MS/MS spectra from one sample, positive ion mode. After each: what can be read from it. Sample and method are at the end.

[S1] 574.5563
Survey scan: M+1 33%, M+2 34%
> 30 %: [262.253 [C18H32N+] 283.263 [C18H35O2+]]
5–30 %: [264.269 [C18H34N+] 574.556 [precursor] 250.253 [C17H32N+] 236.237 [C16H30N+] 280.264 [C18H34NO+] 89.060 459.454 [C32H59O+]]
≤ 5 %: [164.807 86.111]
Identity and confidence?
Ion formula C38H72NO2+; adduct and structure open. Estimated probability 1.00. RT = 521 s Collision energy 35.

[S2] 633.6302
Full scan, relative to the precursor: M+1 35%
> 30 %: [633.630 [precursor] 369.385 [C23H49N2O+] 367.369 [C23H47N2O+] 86.096 [C5H12N+]]
5–30 %: [352.358 [C23H46NO+] 350.343 [C23H44NO+] 395.399 [C25H51N2O+] 341.352 [C21H45N2O+]]
≤ 5 %: [196.057 200.815 131.847 139.873]
What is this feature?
Ion C41H81N2O2+, likely [M+H]+ of C41H80N2O2; structure open. Estimated probability 0.93. RT = 521 s Collision energy 35.
Possible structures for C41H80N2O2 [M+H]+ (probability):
- CCCCCCCCC=CCCCCCCCC(=O)NCCCCCNC(=O)CCCCCCCCCCCCCCCCC (in silico): 20%
- other: 80%

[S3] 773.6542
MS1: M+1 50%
> 30 %: [184.073 [C5H15NO4P+]]
5–30 %: [86.096 [C5H12N+] 125.000 [C2H6O4P+]]
≤ 5 %: [773.658 [precursor] 111.092 89.060]
Identity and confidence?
Level 3: SM 39:1;O2 | C44H89N2O6P | [M+H]+. RT = 522 s Collision energy 35.

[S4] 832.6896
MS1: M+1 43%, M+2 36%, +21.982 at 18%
> 30 %: [652.624 [C41H82NO4+] 670.635 [C41H84NO5+] 268.263 [C17H34NO+]]
5–30 %: [250.253 [C17H32N+] 634.614 [C41H80NO3+] 286.274 [C17H36NO2+] 184.073 [C9H12O4+•] 133.086 251.237 [C17H31O+] 89.060]
≤ 5 %: [238.253 616.604 384.386 355.069 256.263 313.310 815.611 682.518 177.112 95.085 185.076 261.860]
Annotation?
Ion C47H94NO10+, likely [M+H]+ of C47H93NO10; structure open. Likely class: Sphingolipids. Estimated probability 0.97. RT = 523 s Collision energy 35.

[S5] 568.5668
> 30 %: [550.556 [C36H72NO2+ (loss of H2O)] 284.295 [C18H38NO+]]
5–30 %: [266.284 [C18H36N+] 568.567 [precursor] 89.060 133.086 95.085 [C7H11+] 302.306 [C18H40NO2+] 532.545 [C36H70NO+ (loss of 2 H2O)] 81.070]
≤ 5 %: [254.284 [C17H36N+] 87.044 109.101 [C8H13+] 83.085 97.101 [C7H13+] 177.112 312.326 85.101 123.117 [C9H15+] 221.138 155.099 199.125]
What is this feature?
[M+H]+ of Cer 36:0;O2, C36H73NO3; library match, given at the level the spectrum supports. Sum composition; the individual chains are not resolved. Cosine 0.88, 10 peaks. RT = 530 s Collision energy 35.

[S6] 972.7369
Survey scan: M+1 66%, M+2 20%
> 30 %: [264.269 [C18H34N+] 630.618 [C42H80NO2+]]
5–30 %: [954.722 [C54H100NO12+ (loss of H2O)] 612.607 [C42H78NO+] 282.279 [C18H36NO+] 252.269 [C17H34N+]]
≤ 5 %: [600.610 792.675 736.031 109.101 386.789 721.611 588.399 211.216]
What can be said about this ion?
Ion C54H102NO13+, likely [M+H]+ of C54H101NO13; structure open. Likely class: Sphingolipids. Estimated probability 0.97. RT = 531 s Collision energy 35.

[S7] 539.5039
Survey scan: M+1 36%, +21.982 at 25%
> 30 %: [265.253 [C18H33O+] 257.248 [C16H33O2+] 247.242 [C18H31+] 503.483]
5–30 %: [95.085 [C7H11+] 83.085 [C6H11+] 81.070 97.101 [C7H13+] 121.101 [C9H13+] 109.101 [C8H13+] 135.117 [C10H15+] 71.085 85.101 283.263 [C18H35O2+] 239.237 [C16H31O+] 149.132 [C11H17+] 123.117 [C9H15+] 107.085 [C8H11+] 111.117 [C8H15+] 89.060 163.148 [C12H19+] 139.112 [C9H15O+]]
Identity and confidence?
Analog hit: DG 34:1 | [M+H]+ | delta -56.0262 | -C3H4O. 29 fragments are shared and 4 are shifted. That gives C34H66O4 ([M+H]+). Treat the relationship as a lead only. RT = 534 s Collision energy 35.

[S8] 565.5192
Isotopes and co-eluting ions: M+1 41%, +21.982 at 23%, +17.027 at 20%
> 30 %: [265.253 [C18H33O+] 247.242 [C18H31+] 529.499 [C36H65O2+ (loss of 2 H2O)]]
5–30 %: [95.085 [C7H11+] 283.263 [C18H35O2+] 83.085 [C6H11+] 97.101 [C7H13+] 121.101 [C9H13+] 135.117 [C10H15+] 81.070 [C6H9+] 149.132 [C11H17+] 310.311 109.101 [C8H13+] 282.279 107.085 [C8H11+] 547.509 [C36H67O3+ (loss of H2O)] 163.148 [C12H19+] 85.101 [C6H13+] 123.117 [C9H15+] 181.159 [C12H21O+] 125.096 [C8H13O+] 111.117 [C8H15+]]
Best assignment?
Ion formula C36H69O4+; adduct and structure open. Estimated probability 1.00. RT = 535 s Collision energy 35.

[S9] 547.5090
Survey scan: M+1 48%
> 30 %: [529.499 [C36H65O2+ (loss of H2O)]]
5–30 %: [547.507 [precursor] 95.086 [C7H11+] 81.070 [C6H9+] 135.117 [C10H15+] 83.085 [C6H11+] 97.101 [C7H13+] 265.253 [C18H33O+] 511.488 [C36H63O+ (loss of 2 H2O)] 121.101 [C9H13+] 111.117 [C8H15+] 93.070 [C7H9+] 123.116 [C9H15+] 109.101 [C8H13+] 89.060 247.242 [C18H31+] 107.085 [C8H11+] 151.096 124.002]
≤ 5 %: [214.164 158.132 150.902]
Annotation?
Ion formula probably C36H67O3+. Estimated probability 0.78. RT = 535 s Collision energy 35.

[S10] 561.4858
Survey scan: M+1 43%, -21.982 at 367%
> 30 %: [561.485 [precursor]]
≤ 5 %: [305.245 [C18H34NaO2+] 129.156 211.154]
Identity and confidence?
Ion C34H66NaO4+, likely [M+Na]+ of C34H66O4; structure open. This ion alone may not settle the call. Estimated probability 0.92. RT = 536 s Collision energy 35.

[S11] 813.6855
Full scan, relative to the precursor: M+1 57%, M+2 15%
> 30 %: [184.073 [C5H15NO4P+]]
5–30 %: [125.000 [C2H6O4P+]]
≤ 5 %: [813.685 [precursor] 795.674]
Best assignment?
Ion C47H94N2O6P+, likely [M+H]+ of C47H93N2O6P; structure open. Estimated probability 0.96. RT = 536 s Collision energy 35.

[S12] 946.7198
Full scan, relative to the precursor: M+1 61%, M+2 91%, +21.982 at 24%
> 30 %: [264.268 [C18H34N+] 604.602 [C40H78NO2+]]
5–30 %: [928.707 [C52H98NO12+ (loss of H2O)] 282.279 [C18H36NO+] 586.591 [C40H76NO+] 252.268 [C17H34N+]]
≤ 5 %: [236.237 133.086 588.607 574.590 340.357 760.606 557.752 353.038 263.721 177.112]
What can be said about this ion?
Ion C52H100NO13+, likely [M+H]+ of C52H99NO13; structure open. Estimated probability 1.00. RT = 536 s Collision energy 35.

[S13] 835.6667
> 30 %: [835.666 [precursor] 776.593 [C44H84NNaO6P+ (loss of C3H9N)] 652.601]
5–30 %: [146.982 [C2H5NaO4P+] 89.060 133.086 177.112]
≤ 5 %: [612.608 [C42H78NO+] 117.091 199.125 652.666 264.270 221.138 818.588 390.374 630.624 732.570 131.070 319.354 267.043 207.844 380.671]
What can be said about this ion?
Lipid SM 42:2;O2 (C47H93N2O6P, [M+Na]+); chains and positions are not fixed. Estimated probability 0.92. RT = 538 s Collision energy 35.

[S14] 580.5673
> 30 %: [264.269 [C18H34N+] 250.253 [C17H32N+] 562.556 [C37H72NO2+ (loss of H2O)] 89.060 133.086]
5–30 %: [236.237 [C16H30N+] 278.284 [C19H36N+] 282.279 [C18H36NO+] 85.101 [C6H13+] 177.112 268.263 [C17H34NO+] 544.545 [C37H70NO+ (loss of 2 H2O)] 238.253 [C16H32N+] 82.065 [C5H8N+] 87.044 [C4H7O2+] 90.063 252.268 [C17H34N+] 296.294 [C19H38NO+]]
≤ 5 %: [117.091 [C6H13O2+] 134.089 254.249 [C16H32NO+] 79.058]
Which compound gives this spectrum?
Ion C37H74NO3+, likely [M+H]+ of C37H73NO3; structure open. Estimated probability 0.99. RT = 539 s Collision energy 35.

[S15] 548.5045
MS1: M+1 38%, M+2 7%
> 30 %: [107.049 [C7H7O+] 149.060 [C9H9O2+] 419.353 [C27H47O3+]]
5–30 %: [163.112 [C11H15O+] 167.070 [C9H11O3+] 219.174 [C15H23O+]]
≤ 5 %: [475.415 [C31H55O3+ (loss of C4H11N)] 205.122 121.065 85.101 89.059 133.086 177.112]
Identity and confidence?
Ion formula C35H66NO3+; adduct and structure open. Estimated probability 0.99. RT = 548 s Collision energy 35.

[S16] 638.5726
> 30 %: [339.290 [C21H39O3+] 603.535 [C39H71O4+ (loss of H2O + NH3)] 89.060]
5–30 %: [133.086 95.085 [C7H11+] 81.070 [C6H9+] 97.101 [C7H13+] 83.085 [C6H11+] 177.112 299.062 121.101 [C9H13+] 265.253 [C18H33O+]]
≤ 5 %: [135.117 [C10H15+] 87.044 [C4H7O2+] 111.117 85.101 109.101 310.311 339.266 117.091 221.138 149.132]
Annotation?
Ion formula probably C39H76NO5+. RT = 551 s Collision energy 35.

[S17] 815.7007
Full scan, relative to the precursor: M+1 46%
> 30 %: [184.073 [C5H15NO4P+]]
5–30 %: [185.077 125.000 [C2H6O4P+]]
≤ 5 %: [133.086 89.060 799.616 636.631 177.112]
Which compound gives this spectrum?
SM 42:1;O2, C47H95N2O6P, [M+H]+; sphingomyelin by its class-specific fragments. RT = 552 s Collision energy 35.

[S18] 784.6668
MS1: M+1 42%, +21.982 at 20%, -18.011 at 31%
> 30 %: [264.269 [C18H34N+] 766.656 [C46H88NO7+ (loss of H2O)] 604.603 [C40H78NO2+]]
5–30 %: [586.592 [C40H76NO+] 282.279 [C18H36NO+] 252.269 [C17H34N+]]
≤ 5 %: [588.608 340.358 574.591 236.237]
What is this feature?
[M+H]+ of HexCer 18:1;O2/22:0, C46H89NO8 (rule-based lipid annotation). Double-bond positions are not determined. RT = 553 s Collision energy 35.

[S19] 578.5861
> 30 %: [266.284 [C18H36N+] 89.060 578.586 [precursor] 133.086 560.576 [C38H74NO+ (loss of H2O)]]
5–30 %: [312.327 [C20H42NO+] 87.044 [C4H7O2+] 177.112 265.272 284.294 [C18H38NO+] 85.101 [C6H13+] 264.269 [C18H34N+] 80.054 117.091 [C6H13O2+] 221.138 475.502 95.085 [C7H11+]]
≤ 5 %: [95.014 147.150 181.912]
Best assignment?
Ion formula C38H76NO2+; adduct and structure open. Estimated probability 1.00. RT = 556 s Collision energy 35.
Possible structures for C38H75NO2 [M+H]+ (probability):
- N-[(E,2S,3R)-3-hydroxyoctadec-4-en-2-yl]icosanamide, CCCCCCCCCCCCCC=CC(O)C(C)NC(=O)CCCCCCCCCCCCCCCCCCC: 24%
- other: 76%

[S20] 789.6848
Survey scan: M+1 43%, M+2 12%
> 30 %: [184.073 [C5H15NO4P+]]
5–30 %: [789.687 [precursor] 86.096 [C5H12N+]]
≤ 5 %: [125.000 [C2H6O4P+]]
What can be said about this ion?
Ion C45H94N2O6P+, likely [M+H]+ of C45H93N2O6P; structure open. Estimated probability 0.97. RT = 556 s Collision energy 35.

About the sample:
Organism or sample type: Homo sapiens
Mass spectrometer: Obitrap ID-X Tribrid
Sample metadata: decomposition stage: Skeletonised; material: tibial bone; time: 834 days post-mortem; method: reversed-phase C18, positive ESI, lipidomics; clinical group: deceased body donor
Study: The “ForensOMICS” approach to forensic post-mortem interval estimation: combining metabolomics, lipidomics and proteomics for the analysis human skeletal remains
